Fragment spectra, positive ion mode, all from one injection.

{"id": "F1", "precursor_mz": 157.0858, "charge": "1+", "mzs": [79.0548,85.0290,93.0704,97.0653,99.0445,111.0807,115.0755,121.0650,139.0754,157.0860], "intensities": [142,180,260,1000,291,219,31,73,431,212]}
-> C8H13O3+; most likely C8H12O3 as [M+H]+. No structure assigned. Estimated probability 0.86. Retention time: 2.7 min.
Peaks:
  157.0860: C8H13O3+ precursor
  139.0754: C8H11O2+ (loss of H2O)
  121.0650: C8H9O+ (loss of 2 H2O)
  111.0807: C7H11O+ (loss of CH2O2)
  99.0445: C5H7O2+ (loss of C3H6O)
  97.0653: C6H9O+ (loss of C2H4O2)
  93.0704: C7H9+ (loss of CH2O2 + H2O)
  85.0290: C4H5O2+ (loss of C4H8O)
  79.0548: C6H7+ (loss of C2H6O3)
Ranked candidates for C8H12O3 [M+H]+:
  octane-2,4,7-trione, CC(=O)CCC(=O)CC(C)=O (0.11)
  4,7-dioxooctanal, CC(=O)CCC(=O)CCC=O (0.11)
  6-(2-oxopropyl)oxan-2-one, CC(=O)CC1CCCC(=O)O1 (0.10)
  other (0.68)

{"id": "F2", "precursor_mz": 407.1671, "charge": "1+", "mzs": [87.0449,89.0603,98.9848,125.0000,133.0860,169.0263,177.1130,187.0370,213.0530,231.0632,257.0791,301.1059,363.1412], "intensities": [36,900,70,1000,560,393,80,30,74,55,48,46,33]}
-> C14H32O11P+; most likely C14H31O11P as [M+H]+. No structure assigned. Estimated probability 0.99. Retention time: 2.5 min.
Peaks:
  301.1059: C10H22O8P+
  257.0791: C8H18O7P+
  231.0632: C6H16O7P+
  213.0530: C6H14O6P+
  177.1130: C8H17O4+
  169.0263: C4H10O5P+
  133.0860: C6H13O3+
  125.0000: C2H6O4P+
  98.9848: H4O4P+
  89.0603: C4H9O2+
Ranked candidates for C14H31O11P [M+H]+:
  O=P(O)(O)OCCOCCOCCOCCOCCOCCOCCO (in silico) (0.20)
  other (0.80)

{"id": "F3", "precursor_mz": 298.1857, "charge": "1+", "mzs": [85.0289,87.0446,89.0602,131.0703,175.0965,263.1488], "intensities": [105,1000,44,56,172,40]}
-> C12H28NO7+; most likely C12H24O7 as [M+NH4]+. No structure assigned. Estimated probability 0.98. Retention time: 2.7 min.
Peaks:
  263.1488: C12H23O6+ (loss of H2O + NH3)
  131.0703: C6H11O3+
  89.0602: C4H9O2+
  87.0446: C4H7O2+
  85.0289: C4H5O2+
Ranked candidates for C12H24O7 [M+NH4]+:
  O=CCOCCOCCOCCOCCOCCO (0.19)
  1,4,7,10,13,16-hexaoxacyclooctadecan-2-ol, OC1COCCOCCOCCOCCOCCO1 (0.06)
  other (0.75)

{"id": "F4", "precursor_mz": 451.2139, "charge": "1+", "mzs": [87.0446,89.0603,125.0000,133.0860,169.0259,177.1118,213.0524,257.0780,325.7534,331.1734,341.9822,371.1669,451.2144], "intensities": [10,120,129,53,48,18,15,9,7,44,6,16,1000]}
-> C18H36NaO11+; most likely C18H36O11 as [M+Na]+. No structure assigned. This ion alone may not settle the call. Estimated probability 0.91. Retention time: 2.9 min.
Peaks:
  451.2144: C18H36NaO11+ precursor
  331.1734: C14H28NaO7+
  177.1118: C8H17O4+
  133.0860: C6H13O3+
  89.0603: C4H9O2+
  87.0446: C4H7O2+

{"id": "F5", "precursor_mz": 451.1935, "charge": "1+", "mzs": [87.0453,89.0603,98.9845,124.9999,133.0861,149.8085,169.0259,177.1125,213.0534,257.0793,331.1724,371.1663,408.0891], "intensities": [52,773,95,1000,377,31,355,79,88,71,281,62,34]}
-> C16H36O12P+; most likely C16H35O12P as [M+H]+. No structure assigned. Estimated probability 0.93. Retention time: 2.8 min.
Peaks:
  257.0793: C8H18O7P+
  213.0534: C6H14O6P+
  177.1125: C8H17O4+
  169.0259: C4H10O5P+
  133.0861: C6H13O3+
  124.9999: C2H6O4P+
  98.9845: H4O4P+
  89.0603: C4H9O2+
  87.0453: C4H7O2+
Ranked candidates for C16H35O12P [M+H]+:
  O=P(O)(O)OCCOCCOCCOCCOCCOCCOCCOCCO (in silico) (0.10)
  O=P(O)(OCCOCCOCCOCCO)OCCOCCOCCOCCO (in silico) (0.06)
  other (0.84)

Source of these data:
MS platform: Q Exactive
Sample metadata: run type: blank
Project: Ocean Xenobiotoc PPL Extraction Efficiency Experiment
